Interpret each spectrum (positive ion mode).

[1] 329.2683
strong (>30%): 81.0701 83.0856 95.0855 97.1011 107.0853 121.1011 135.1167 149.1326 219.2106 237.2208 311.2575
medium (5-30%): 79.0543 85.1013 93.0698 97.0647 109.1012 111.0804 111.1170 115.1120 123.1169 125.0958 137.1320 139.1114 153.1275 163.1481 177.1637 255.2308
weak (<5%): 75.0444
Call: The ion is C19H37O4+. Estimated probability 1.00. Elutes at 293 s.
Fragment ions: m/z 75.0444 C3H7O2+ | m/z 79.0543 C6H7+ | m/z 81.0701 C6H9+ | m/z 83.0856 C6H11+ | m/z 85.1013 C6H13+ | m/z 93.0698 C7H9+ | m/z 95.0855 C7H11+ | m/z 97.0647 C6H9O+ | m/z 97.1011 C7H13+ | m/z 107.0853 C8H11+ | m/z 109.1012 C8H13+ | m/z 111.0804 C7H11O+ | m/z 111.1170 C8H15+ | m/z 115.1120 C7H15O+ | m/z 121.1011 C9H13+ | m/z 123.1169 C9H15+ | m/z 125.0958 C8H13O+ | m/z 135.1167 C10H15+ (loss of C9H22O4) | m/z 137.1320 C10H17+ (loss of C9H20O4) | m/z 139.1114 C9H15O+ (loss of C10H22O3) | m/z 149.1326 C11H17+ (loss of C8H20O4) | m/z 153.1275 C10H17O+ (loss of C9H20O3) | m/z 163.1481 C12H19+ (loss of C7H18O4) | m/z 177.1637 C13H21+ (loss of C6H16O4) | m/z 219.2106 C16H27+ (loss of C3H10O4) | m/z 237.2208 C16H29O+ (loss of C3H8O3) | m/z 255.2308 C16H31O2+ (loss of C3H6O2) | m/z 311.2575 C19H35O3+ (loss of H2O)

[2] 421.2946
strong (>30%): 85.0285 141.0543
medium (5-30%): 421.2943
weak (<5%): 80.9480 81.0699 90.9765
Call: The ion is C25H41O5+. Another ion of the same compound would help confirm this. Estimated probability 0.97. Elutes at 399 s.
Fragment ions: m/z 85.0285 C4H5O2+ | m/z 141.0543 C7H9O3+ | m/z 421.2943 C25H41O5+ (precursor)

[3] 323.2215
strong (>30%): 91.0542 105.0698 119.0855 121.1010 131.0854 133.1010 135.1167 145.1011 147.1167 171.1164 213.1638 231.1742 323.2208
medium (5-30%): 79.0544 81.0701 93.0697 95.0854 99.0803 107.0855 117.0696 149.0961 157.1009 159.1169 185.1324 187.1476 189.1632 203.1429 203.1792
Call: The ion is C19H31O4+. Estimated probability 1.00. Elutes at 253 s.
Fragment ions: m/z 79.0544 C6H7+ | m/z 81.0701 C6H9+ | m/z 91.0542 C7H7+ | m/z 93.0697 C7H9+ | m/z 95.0854 C7H11+ | m/z 99.0803 C6H11O+ | m/z 105.0698 C8H9+ | m/z 107.0855 C8H11+ | m/z 117.0696 C9H9+ | m/z 119.0855 C9H11+ | m/z 121.1010 C9H13+ | m/z 131.0854 C10H11+ (loss of C9H20O4) | m/z 133.1010 C10H13+ (loss of C9H18O4) | m/z 135.1167 C10H15+ (loss of C9H16O4) | m/z 145.1011 C11H13+ (loss of C8H18O4) | m/z 147.1167 C11H15+ (loss of C8H16O4) | m/z 149.0961 C10H13O+ (loss of C9H18O3) | m/z 157.1009 C12H13+ (loss of C7H18O4) | m/z 159.1169 C12H15+ (loss of C7H16O4) | m/z 171.1164 C13H15+ (loss of C6H16O4) | m/z 187.1476 C14H19+ (loss of C5H12O4) | m/z 189.1632 C14H21+ (loss of C5H10O4) | m/z 203.1429 C14H19O+ (loss of C5H12O3) | m/z 203.1792 C15H23+ (loss of C4H8O4) | m/z 213.1638 C16H21+ (loss of C3H10O4) | m/z 231.1742 C16H23O+ (loss of C3H8O3) | m/z 323.2208 C19H31O4+ (precursor)

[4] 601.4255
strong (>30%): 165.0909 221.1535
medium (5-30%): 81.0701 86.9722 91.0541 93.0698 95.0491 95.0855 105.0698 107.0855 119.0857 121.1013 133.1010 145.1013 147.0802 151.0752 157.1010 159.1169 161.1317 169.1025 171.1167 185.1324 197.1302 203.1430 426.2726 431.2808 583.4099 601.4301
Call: The ion is C40H57O4+. Estimated probability 1.00. Elutes at 490 s.
Fragment ions: m/z 81.0701 C6H9+ | m/z 91.0541 C7H7+ | m/z 93.0698 C7H9+ | m/z 95.0491 C6H7O+ | m/z 95.0855 C7H11+ | m/z 105.0698 C8H9+ | m/z 107.0855 C8H11+ | m/z 119.0857 C9H11+ | m/z 121.1013 C9H13+ | m/z 133.1010 C10H13+ | m/z 145.1013 C11H13+ | m/z 147.0802 C10H11O+ | m/z 151.0752 C9H11O2+ | m/z 157.1010 C12H13+ | m/z 159.1169 C12H15+ | m/z 161.1317 C12H17+ | m/z 165.0909 C10H13O2+ | m/z 171.1167 C13H15+ | m/z 185.1324 C14H17+ | m/z 203.1430 C14H19O+ | m/z 221.1535 C14H21O2+ | m/z 601.4301 C40H57O4+ (precursor)

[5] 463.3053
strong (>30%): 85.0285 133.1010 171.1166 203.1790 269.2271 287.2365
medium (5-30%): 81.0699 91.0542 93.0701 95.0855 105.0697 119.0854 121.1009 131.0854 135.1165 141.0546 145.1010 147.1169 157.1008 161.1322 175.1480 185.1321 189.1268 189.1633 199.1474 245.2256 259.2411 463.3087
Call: The ion is C27H43O6+. Estimated probability 0.98. Elutes at 393 s.
Fragment ions: m/z 81.0699 C6H9+ | m/z 85.0285 C4H5O2+ | m/z 91.0542 C7H7+ | m/z 93.0701 C7H9+ | m/z 95.0855 C7H11+ | m/z 105.0697 C8H9+ | m/z 119.0854 C9H11+ | m/z 121.1009 C9H13+ | m/z 131.0854 C10H11+ | m/z 133.1010 C10H13+ | m/z 135.1165 C10H15+ | m/z 141.0546 C7H9O3+ | m/z 145.1010 C11H13+ | m/z 147.1169 C11H15+ | m/z 157.1008 C12H13+ | m/z 161.1322 C12H17+ | m/z 171.1166 C13H15+ | m/z 175.1480 C13H19+ | m/z 185.1321 C14H17+ | m/z 189.1268 C13H17O+ | m/z 189.1633 C14H21+ | m/z 199.1474 C15H19+ | m/z 203.1790 C15H23+ | m/z 245.2256 C18H29+ | m/z 259.2411 C19H31+ | m/z 269.2271 C20H29+ (loss of C7H14O6) | m/z 287.2365 C20H31O+ (loss of C7H12O5) | m/z 463.3087 C27H43O6+ (precursor)

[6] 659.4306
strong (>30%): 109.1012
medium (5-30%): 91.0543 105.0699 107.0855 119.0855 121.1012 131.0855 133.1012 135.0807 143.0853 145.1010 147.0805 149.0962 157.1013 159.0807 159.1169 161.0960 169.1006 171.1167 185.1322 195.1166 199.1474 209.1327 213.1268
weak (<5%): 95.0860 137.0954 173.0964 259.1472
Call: [M+H]+ of Fucoxanthin (C42H58O6); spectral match. C(=CC(C)=CC=CC(C)=CC=CC=C(C)C=CC=C(C)C(=O)CC12OC1(C)CC(O)CC2(C)C)=C1C(C)(C)CC(OC(C)=O)CC1(C)O. Elutes at 468 s.
Fragment ions: m/z 95.0860 C7H11+ | m/z 105.0699 C8H9+ | m/z 107.0855 C8H11+ | m/z 109.1012 C8H13+ | m/z 119.0855 C9H11+ | m/z 121.1012 C9H13+ | m/z 131.0855 C10H11+ | m/z 133.1012 C10H13+ | m/z 135.0807 C9H11O+ | m/z 137.0954 C9H13O+ | m/z 143.0853 C11H11+ | m/z 145.1010 C11H13+ | m/z 147.0805 C10H11O+ | m/z 149.0962 C10H13O+ | m/z 157.1013 C12H13+ | m/z 159.0807 C11H11O+ | m/z 159.1169 C12H15+ | m/z 161.0960 C11H13O+ | m/z 169.1006 C13H13+ | m/z 171.1167 C13H15+ | m/z 173.0964 C12H13O+ | m/z 185.1322 C14H17+ | m/z 195.1166 C15H15+ | m/z 199.1474 C15H19+ | m/z 209.1327 C16H17+ | m/z 213.1268 C15H17O+

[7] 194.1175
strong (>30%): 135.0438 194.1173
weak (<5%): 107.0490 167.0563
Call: The ion is C11H16NO2+. Estimated probability 0.99. Elutes at 40 s.
Fragment ions: m/z 107.0490 C7H7O+ (loss of C4H9NO) | m/z 135.0438 C8H7O2+ (loss of C3H9N) | m/z 194.1173 C11H16NO2+ (precursor)

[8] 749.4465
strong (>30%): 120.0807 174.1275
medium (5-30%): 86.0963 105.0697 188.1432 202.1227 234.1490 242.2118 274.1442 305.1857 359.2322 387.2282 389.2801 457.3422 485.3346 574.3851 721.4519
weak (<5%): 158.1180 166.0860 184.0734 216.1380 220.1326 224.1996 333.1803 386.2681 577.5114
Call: C42H61N4O8+; most likely C42H60N4O8 as [M+H]+. No structure assigned. Estimated probability 0.94. Elutes at 427 s.
Fragment ions: m/z 86.0963 C5H12N+ | m/z 105.0697 C8H9+ | m/z 120.0807 C8H10N+ | m/z 174.1275 C12H16N+ | m/z 188.1432 C13H18N+ | m/z 202.1227 C13H16NO+ | m/z 234.1490 C14H20NO2+ | m/z 242.2118 C14H28NO2+ | m/z 274.1442 C16H20NO3+ | m/z 305.1857 C17H25N2O3+ | m/z 333.1803 C18H25N2O4+ | m/z 359.2322 C21H31N2O3+ | m/z 387.2282 C22H31N2O4+ | m/z 389.2801 C23H37N2O3+ | m/z 457.3422 C28H45N2O3+ | m/z 574.3851 C32H52N3O6+ (loss of C10H9NO2) | m/z 721.4519 C41H61N4O7+ (loss of CO)

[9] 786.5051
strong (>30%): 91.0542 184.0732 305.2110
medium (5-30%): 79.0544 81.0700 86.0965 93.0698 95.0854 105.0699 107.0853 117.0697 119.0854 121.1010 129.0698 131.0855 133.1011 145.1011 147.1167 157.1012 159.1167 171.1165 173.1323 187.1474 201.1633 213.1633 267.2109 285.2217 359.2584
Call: Level 4: C45H73NO8P+. Elutes at 511 s.
Fragment ions: m/z 79.0544 C6H7+ | m/z 81.0700 C6H9+ | m/z 86.0965 C5H12N+ | m/z 91.0542 C7H7+ | m/z 93.0698 C7H9+ | m/z 95.0854 C7H11+ | m/z 105.0699 C8H9+ | m/z 107.0853 C8H11+ | m/z 117.0697 C9H9+ | m/z 119.0854 C9H11+ | m/z 121.1010 C9H13+ | m/z 129.0698 C10H9+ | m/z 131.0855 C10H11+ | m/z 133.1011 C10H13+ | m/z 145.1011 C11H13+ | m/z 147.1167 C11H15+ | m/z 157.1012 C12H13+ | m/z 159.1167 C12H15+ | m/z 171.1165 C13H15+ | m/z 173.1323 C13H17+ | m/z 184.0732 C5H15NO4P+ | m/z 187.1474 C14H19+ | m/z 201.1633 C15H21+ | m/z 213.1633 C16H21+ | m/z 267.2109 C20H27+ | m/z 285.2217 C20H29O+ | m/z 305.2110 C19H29O3+ | m/z 359.2584 C23H35O3+

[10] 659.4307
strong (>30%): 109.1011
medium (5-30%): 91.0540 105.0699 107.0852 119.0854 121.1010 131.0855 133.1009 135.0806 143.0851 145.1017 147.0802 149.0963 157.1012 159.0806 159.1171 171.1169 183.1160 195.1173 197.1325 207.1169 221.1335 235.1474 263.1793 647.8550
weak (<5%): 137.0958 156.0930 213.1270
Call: Tentative: Fucoxanthin (C42H58O6, [M+H]+), CC(=O)OC1CC(C)(C)C(=C=CC(C)=CC=CC(C)=CC=CC=C(C)C=CC=C(C)C(=O)CC23OC2(C)CC(O)CC3(C)C)C(C)(O)C1, or a close isomer. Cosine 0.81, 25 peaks. Elutes at 425 s.
Fragment ions: m/z 105.0699 C8H9+ | m/z 107.0852 C8H11+ | m/z 109.1011 C8H13+ | m/z 119.0854 C9H11+ | m/z 121.1010 C9H13+ | m/z 131.0855 C10H11+ | m/z 133.1009 C10H13+ | m/z 135.0806 C9H11O+ | m/z 137.0958 C9H13O+ | m/z 143.0851 C11H11+ | m/z 145.1017 C11H13+ | m/z 147.0802 C10H11O+ | m/z 149.0963 C10H13O+ | m/z 157.1012 C12H13+ | m/z 159.0806 C11H11O+ | m/z 159.1171 C12H15+ | m/z 171.1169 C13H15+ | m/z 183.1160 C14H15+ | m/z 195.1173 C15H15+ | m/z 197.1325 C15H17+ | m/z 207.1169 C16H15+ | m/z 221.1335 C17H17+

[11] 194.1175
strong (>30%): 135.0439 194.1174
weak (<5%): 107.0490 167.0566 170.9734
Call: The ion is C11H16NO2+. Estimated probability 0.99. Elutes at 27 s.
Fragment ions: m/z 107.0490 C7H7O+ (loss of C4H9NO) | m/z 135.0439 C8H7O2+ (loss of C3H9N) | m/z 194.1174 C11H16NO2+ (precursor)

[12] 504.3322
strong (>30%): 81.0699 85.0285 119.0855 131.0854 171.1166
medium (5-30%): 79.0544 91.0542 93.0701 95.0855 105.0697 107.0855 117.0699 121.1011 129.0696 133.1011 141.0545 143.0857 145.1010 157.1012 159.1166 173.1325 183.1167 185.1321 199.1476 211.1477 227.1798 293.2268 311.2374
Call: The ion is C29H46NO6+. Estimated probability 0.93. Elutes at 384 s.
Fragment ions: m/z 79.0544 C6H7+ | m/z 81.0699 C6H9+ | m/z 85.0285 C4H5O2+ | m/z 91.0542 C7H7+ | m/z 93.0701 C7H9+ | m/z 95.0855 C7H11+ | m/z 105.0697 C8H9+ | m/z 107.0855 C8H11+ | m/z 117.0699 C9H9+ | m/z 119.0855 C9H11+ | m/z 121.1011 C9H13+ | m/z 129.0696 C10H9+ | m/z 131.0854 C10H11+ | m/z 133.1011 C10H13+ | m/z 141.0545 C7H9O3+ | m/z 143.0857 C11H11+ | m/z 145.1010 C11H13+ | m/z 157.1012 C12H13+ | m/z 159.1166 C12H15+ | m/z 171.1166 C13H15+ | m/z 173.1325 C13H17+ | m/z 183.1167 C14H15+ | m/z 185.1321 C14H17+ | m/z 199.1476 C15H19+ | m/z 211.1477 C16H19+ | m/z 227.1798 C17H23+ | m/z 293.2268 C22H29+ | m/z 311.2374 C22H31O+ (loss of C7H15NO5)

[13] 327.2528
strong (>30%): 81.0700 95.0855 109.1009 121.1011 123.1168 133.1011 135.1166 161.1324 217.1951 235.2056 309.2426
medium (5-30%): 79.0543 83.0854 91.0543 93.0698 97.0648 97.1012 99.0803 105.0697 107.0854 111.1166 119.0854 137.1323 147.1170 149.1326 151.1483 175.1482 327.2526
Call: The ion is C19H35O4+. Estimated probability 1.00. Elutes at 252 s.
Fragment ions: m/z 79.0543 C6H7+ | m/z 81.0700 C6H9+ | m/z 83.0854 C6H11+ | m/z 91.0543 C7H7+ | m/z 93.0698 C7H9+ | m/z 95.0855 C7H11+ | m/z 97.0648 C6H9O+ | m/z 97.1012 C7H13+ | m/z 99.0803 C6H11O+ | m/z 105.0697 C8H9+ | m/z 107.0854 C8H11+ | m/z 109.1009 C8H13+ | m/z 111.1166 C8H15+ | m/z 119.0854 C9H11+ | m/z 121.1011 C9H13+ | m/z 123.1168 C9H15+ | m/z 133.1011 C10H13+ (loss of C9H22O4) | m/z 135.1166 C10H15+ (loss of C9H20O4) | m/z 137.1323 C10H17+ (loss of C9H18O4) | m/z 147.1170 C11H15+ (loss of C8H20O4) | m/z 149.1326 C11H17+ (loss of C8H18O4) | m/z 151.1483 C11H19+ (loss of C8H16O4) | m/z 161.1324 C12H17+ (loss of C7H18O4) | m/z 175.1482 C13H19+ (loss of C6H16O4) | m/z 217.1951 C16H25+ (loss of C3H10O4) | m/z 235.2056 C16H27O+ (loss of C3H8O3) | m/z 309.2426 C19H33O3+ (loss of H2O) | m/z 327.2526 C19H35O4+ (precursor)

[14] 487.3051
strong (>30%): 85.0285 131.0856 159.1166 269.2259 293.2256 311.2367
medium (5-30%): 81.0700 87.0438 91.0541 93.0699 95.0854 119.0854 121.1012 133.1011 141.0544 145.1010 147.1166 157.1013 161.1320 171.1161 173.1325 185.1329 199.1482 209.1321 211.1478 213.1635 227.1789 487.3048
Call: The ion is C29H43O6+. Estimated probability 0.99. Elutes at 380 s.
Fragment ions: m/z 81.0700 C6H9+ | m/z 85.0285 C4H5O2+ | m/z 87.0438 C4H7O2+ | m/z 91.0541 C7H7+ | m/z 93.0699 C7H9+ | m/z 95.0854 C7H11+ | m/z 119.0854 C9H11+ | m/z 121.1012 C9H13+ | m/z 131.0856 C10H11+ | m/z 133.1011 C10H13+ | m/z 141.0544 C7H9O3+ | m/z 145.1010 C11H13+ | m/z 147.1166 C11H15+ | m/z 157.1013 C12H13+ | m/z 159.1166 C12H15+ | m/z 161.1320 C12H17+ | m/z 171.1161 C13H15+ | m/z 173.1325 C13H17+ | m/z 185.1329 C14H17+ | m/z 199.1482 C15H19+ | m/z 209.1321 C16H17+ | m/z 211.1478 C16H19+ | m/z 213.1635 C16H21+ | m/z 227.1789 C17H23+ | m/z 269.2259 C20H29+ | m/z 293.2256 C22H29+ (loss of C7H14O6) | m/z 311.2367 C22H31O+ (loss of C7H12O5) | m/z 487.3048 C29H43O6+ (precursor)

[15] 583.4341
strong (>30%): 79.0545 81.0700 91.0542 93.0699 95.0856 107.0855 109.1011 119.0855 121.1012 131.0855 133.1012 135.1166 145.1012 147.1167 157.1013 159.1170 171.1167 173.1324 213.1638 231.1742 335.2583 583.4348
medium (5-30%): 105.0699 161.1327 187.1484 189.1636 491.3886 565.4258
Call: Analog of DG 36:6; mass difference -30.0470, -C2H6. Likely C37H58O5, observed as [M+H]+. Treat the relationship as a lead only. Elutes at 527 s.
Fragment ions: m/z 79.0545 C6H7+ | m/z 81.0700 C6H9+ | m/z 91.0542 C7H7+ | m/z 93.0699 C7H9+ | m/z 95.0856 C7H11+ | m/z 105.0699 C8H9+ | m/z 107.0855 C8H11+ | m/z 109.1011 C8H13+ | m/z 119.0855 C9H11+ | m/z 121.1012 C9H13+ | m/z 131.0855 C10H11+ | m/z 133.1012 C10H13+ | m/z 135.1166 C10H15+ | m/z 145.1012 C11H13+ | m/z 147.1167 C11H15+ | m/z 157.1013 C12H13+ | m/z 159.1170 C12H15+ | m/z 161.1327 C12H17+ | m/z 171.1167 C13H15+ | m/z 173.1324 C13H17+ | m/z 187.1484 C14H19+ | m/z 189.1636 C14H21+ | m/z 231.1742 C16H23O+ | m/z 335.2583 C21H35O3+ | m/z 583.4348 C37H59O5+ (precursor)

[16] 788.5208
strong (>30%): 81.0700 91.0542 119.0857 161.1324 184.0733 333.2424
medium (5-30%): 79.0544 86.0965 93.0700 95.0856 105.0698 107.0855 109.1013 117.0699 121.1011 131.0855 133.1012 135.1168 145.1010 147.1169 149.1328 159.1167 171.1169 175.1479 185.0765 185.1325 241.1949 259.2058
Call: The ion is C45H75NO8P+. Estimated probability 0.96. Elutes at 535 s.
Fragment ions: m/z 79.0544 C6H7+ | m/z 81.0700 C6H9+ | m/z 86.0965 C5H12N+ | m/z 91.0542 C7H7+ | m/z 93.0700 C7H9+ | m/z 95.0856 C7H11+ | m/z 105.0698 C8H9+ | m/z 107.0855 C8H11+ | m/z 109.1013 C8H13+ | m/z 117.0699 C9H9+ | m/z 119.0857 C9H11+ | m/z 121.1011 C9H13+ | m/z 131.0855 C10H11+ | m/z 133.1012 C10H13+ | m/z 135.1168 C10H15+ | m/z 145.1010 C11H13+ | m/z 147.1169 C11H15+ | m/z 149.1328 C11H17+ | m/z 159.1167 C12H15+ | m/z 161.1324 C12H17+ | m/z 171.1169 C13H15+ | m/z 175.1479 C13H19+ | m/z 184.0733 C5H15NO4P+ | m/z 185.1325 C14H17+ | m/z 241.1949 C18H25+ | m/z 259.2058 C18H27O+ | m/z 333.2424 C21H33O3+

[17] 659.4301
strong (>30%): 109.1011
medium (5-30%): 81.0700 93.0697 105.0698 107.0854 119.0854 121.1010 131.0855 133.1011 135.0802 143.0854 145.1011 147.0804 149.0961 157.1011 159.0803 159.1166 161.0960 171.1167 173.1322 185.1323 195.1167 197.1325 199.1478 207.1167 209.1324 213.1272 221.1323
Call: [M+H]+, C42H58O6, C(C=CC(C)=CC=CC=C(C)C=CC=C(C)C(=O)CC12OC1(C)CC(O)CC2(C)C)=C(C)C=C=C1C(C)(C)CC(OC(C)=O)CC1(C)O, Fucoxanthin [level 2]. Elutes at 414 s.
Fragment ions: m/z 81.0700 C6H9+ | m/z 93.0697 C7H9+ | m/z 105.0698 C8H9+ | m/z 107.0854 C8H11+ | m/z 109.1011 C8H13+ | m/z 119.0854 C9H11+ | m/z 121.1010 C9H13+ | m/z 131.0855 C10H11+ | m/z 133.1011 C10H13+ | m/z 135.0802 C9H11O+ | m/z 143.0854 C11H11+ | m/z 145.1011 C11H13+ | m/z 147.0804 C10H11O+ | m/z 149.0961 C10H13O+ | m/z 157.1011 C12H13+ | m/z 159.0803 C11H11O+ | m/z 159.1166 C12H15+ | m/z 161.0960 C11H13O+ | m/z 171.1167 C13H15+ | m/z 173.1322 C13H17+ | m/z 185.1323 C14H17+ | m/z 195.1167 C15H15+ | m/z 197.1325 C15H17+ | m/z 199.1478 C15H19+ | m/z 207.1167 C16H15+ | m/z 209.1324 C16H17+ | m/z 213.1272 C15H17O+ | m/z 221.1323 C17H17+

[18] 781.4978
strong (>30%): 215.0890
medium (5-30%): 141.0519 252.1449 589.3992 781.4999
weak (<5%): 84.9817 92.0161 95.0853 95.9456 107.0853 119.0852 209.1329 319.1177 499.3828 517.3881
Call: C48H70NaO7+; most likely C48H70O7 as [M+Na]+. No structure assigned. Estimated probability 0.96. Elutes at 492 s.
Fragment ions: m/z 95.0853 C7H11+ | m/z 107.0853 C8H11+ | m/z 141.0519 C5H10NaO3+ | m/z 215.0890 C8H16NaO5+ | m/z 589.3992 C40H54NaO2+ (loss of C8H16O5) | m/z 781.4999 C48H70NaO7+ (precursor)
Structure candidates for C48H70O7 [M+Na]+, most likely first: Myxol 2'-(2,4-di-O-methyl-fucoside), COC1C(C)OC(OC(C=CC(C)=CC=CC(C)=CC=CC(C)=CC=CC=C(C)C=CC=C(C)C=CC2=C(C)CC(O)CC2(C)C)C(C)(C)O)C(OC)C1O (43%) | other (57%)

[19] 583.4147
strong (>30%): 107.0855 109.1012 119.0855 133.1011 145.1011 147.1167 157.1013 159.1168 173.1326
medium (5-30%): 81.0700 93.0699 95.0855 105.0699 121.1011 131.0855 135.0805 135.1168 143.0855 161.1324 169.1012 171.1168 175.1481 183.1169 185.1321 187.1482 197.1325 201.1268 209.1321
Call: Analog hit: Astaxanthin | CC(C=CC=C(C)C=CC1C(C)C(=O)C(=O)CC1(C)C)=CC=CC=C(C)C=CC=C(C)C=CC1C(C)C(=O)C(=O)CC1(C)C | [M+H]+ | delta -13.9793 | +H2 -O. Formula C40H54O3, [M+H]+. Suggests a carbonyl reduced to CH2. Treat the relationship as a lead only. Elutes at 514 s.
Fragment ions: m/z 81.0700 C6H9+ | m/z 93.0699 C7H9+ | m/z 95.0855 C7H11+ | m/z 105.0699 C8H9+ | m/z 107.0855 C8H11+ | m/z 109.1012 C8H13+ | m/z 119.0855 C9H11+ | m/z 121.1011 C9H13+ | m/z 131.0855 C10H11+ | m/z 133.1011 C10H13+ | m/z 135.0805 C9H11O+ | m/z 135.1168 C10H15+ | m/z 143.0855 C11H11+ | m/z 145.1011 C11H13+ | m/z 147.1167 C11H15+ | m/z 157.1013 C12H13+ | m/z 159.1168 C12H15+ | m/z 161.1324 C12H17+ | m/z 169.1012 C13H13+ | m/z 171.1168 C13H15+ | m/z 173.1326 C13H17+ | m/z 175.1481 C13H19+ | m/z 183.1169 C14H15+ | m/z 185.1321 C14H17+ | m/z 187.1482 C14H19+ | m/z 197.1325 C15H17+ | m/z 201.1268 C14H17O+ | m/z 209.1321 C16H17+

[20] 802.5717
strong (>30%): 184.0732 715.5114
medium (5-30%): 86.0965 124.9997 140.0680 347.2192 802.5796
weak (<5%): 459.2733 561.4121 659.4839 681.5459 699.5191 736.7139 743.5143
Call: Precursor ion composition C47H81NO7P+; no structure assigned. Elutes at 545 s.
Fragment ions: m/z 86.0965 C5H12N+ | m/z 124.9997 C2H6O4P+ | m/z 184.0732 C5H15NO4P+ | m/z 715.5114 C46H70NO3P+• | m/z 802.5796 C47H81NO7P+ (precursor)

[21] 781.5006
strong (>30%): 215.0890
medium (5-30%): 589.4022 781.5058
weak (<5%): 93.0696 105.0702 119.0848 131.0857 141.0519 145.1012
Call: C48H70NaO7+; most likely C48H70O7 as [M+Na]+. No structure assigned. Estimated probability 0.99. Elutes at 486 s.
Fragment ions: m/z 215.0890 C8H16NaO5+ | m/z 589.4022 C40H54NaO2+ (loss of C8H16O5) | m/z 781.5058 C48H70NaO7+ (precursor)
Structure candidates for C48H70O7 [M+Na]+, most likely first: Myxol 2'-(2,4-di-O-methyl-fucoside), COC1C(C)OC(OC(C=CC(C)=CC=CC(C)=CC=CC(C)=CC=CC=C(C)C=CC=C(C)C=CC2=C(C)CC(O)CC2(C)C)C(C)(C)O)C(OC)C1O (43%) | other (57%)

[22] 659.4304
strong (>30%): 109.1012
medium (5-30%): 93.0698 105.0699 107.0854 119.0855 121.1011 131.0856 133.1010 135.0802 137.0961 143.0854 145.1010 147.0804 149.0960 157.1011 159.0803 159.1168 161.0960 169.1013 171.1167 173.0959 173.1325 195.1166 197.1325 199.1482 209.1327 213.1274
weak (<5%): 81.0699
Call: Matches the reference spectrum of Fucoxanthin. Formula C42H58O6, ion [M+H]+, structure CC(=O)OC1CC(C)(C)C(=C=CC(C)=CC=CC(C)=CC=CC=C(C)C=CC=C(C)C(=O)CC23OC2(C)CC(O)CC3(C)C)C(C)(O)C1. Elutes at 474 s.
Fragment ions: m/z 81.0699 C6H9+ | m/z 93.0698 C7H9+ | m/z 105.0699 C8H9+ | m/z 107.0854 C8H11+ | m/z 109.1012 C8H13+ | m/z 119.0855 C9H11+ | m/z 121.1011 C9H13+ | m/z 131.0856 C10H11+ | m/z 133.1010 C10H13+ | m/z 135.0802 C9H11O+ | m/z 137.0961 C9H13O+ | m/z 143.0854 C11H11+ | m/z 145.1010 C11H13+ | m/z 147.0804 C10H11O+ | m/z 149.0960 C10H13O+ | m/z 157.1011 C12H13+ | m/z 159.0803 C11H11O+ | m/z 159.1168 C12H15+ | m/z 161.0960 C11H13O+ | m/z 169.1013 C13H13+ | m/z 171.1167 C13H15+ | m/z 173.0959 C12H13O+ | m/z 173.1325 C13H17+ | m/z 195.1166 C15H15+ | m/z 197.1325 C15H17+ | m/z 199.1482 C15H19+ | m/z 209.1327 C16H17+ | m/z 213.1274 C15H17O+

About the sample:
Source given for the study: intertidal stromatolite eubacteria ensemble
Acquired on: Q Exactive
Study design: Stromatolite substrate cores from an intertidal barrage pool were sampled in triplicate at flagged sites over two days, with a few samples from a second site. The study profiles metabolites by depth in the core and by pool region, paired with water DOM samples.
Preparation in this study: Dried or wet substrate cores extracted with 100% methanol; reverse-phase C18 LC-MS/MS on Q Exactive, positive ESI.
Sample metadata: method: C18 reverse phase, positive ESI, Q Exactive; time: day 1; setting: Middle of pool; material: stromatolite substrate core; core depth: middle; extract: methanol (100%)
Study: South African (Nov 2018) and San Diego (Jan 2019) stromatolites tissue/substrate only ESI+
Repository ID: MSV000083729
